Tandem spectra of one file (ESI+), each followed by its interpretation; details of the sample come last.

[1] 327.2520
++++ (>60%) at m/z 57.070 [C4H9+] 81.069 [C6H9+] 85.101 [C6H13+] 95.085 [C7H11+].
+++ (25-60%) at m/z 55.054 [C4H7+] 67.054 [C5H7+] 69.069 [C5H9+] 71.085 [C5H11+] 93.069 [C7H9+] 109.100 [C8H13+] 113.095 [C7H13O+] 121.101 [C9H13+] 139.111 [C9H15O+] 277.216.
Result: Composition C19H35O4+; not identified further. Confidence 1.00. Retention 12.8 min.

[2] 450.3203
++++ (>60%) at m/z 281.172 [C16H25O4+].
+++ (25-60%) at m/z 55.054 [C4H7+] 69.070 [C5H9+] 71.085 [C5H11+] 81.069 [C6H9+] 95.085 [C7H11+] 121.100 [C9H13+] 135.117 [C10H15+] 145.101 [C11H13+] 254.007 340.269 415.302 433.326.
++ (5-25%) at m/z 70.892.
Result: Composition C26H44NO5+; not identified further. Confidence 0.98. Retention 12.8 min.

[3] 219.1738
++++ (>60%) at m/z 219.174 [C15H23O+ precursor].
+++ (25-60%) at m/z 203.142 [C14H19O+].
++ (5-25%) at m/z 95.049 119.085 [C9H11+] 121.100 [C9H13+] 133.101 [C10H13+] 161.132 [C12H17+].
+ (<5%) at m/z 69.069 [C5H9+] 81.069 [C6H9+] 93.069 [C7H9+] 105.044 105.069 [C8H9+] 107.085 [C8H11+] 175.147 [C13H19+].
Result: Level 2: 3,5-Di-tert-butyl-4-hydroxybenzyl alcohol | C15H24O2 | [M+H-H2O]+ | CC(C)(C)c1cc(CO)cc(C(C)(C)C)c1O. Retention 12.8 min.

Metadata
Sample origin: Homo sapiens
Mass spectrometer: Orbitrap Fusion Lumos
Material: plasma (NIST SRM 1950)
Extract: cold ethanol protein precipitation
Method: C18 HSS T3, positive mode
Dataset: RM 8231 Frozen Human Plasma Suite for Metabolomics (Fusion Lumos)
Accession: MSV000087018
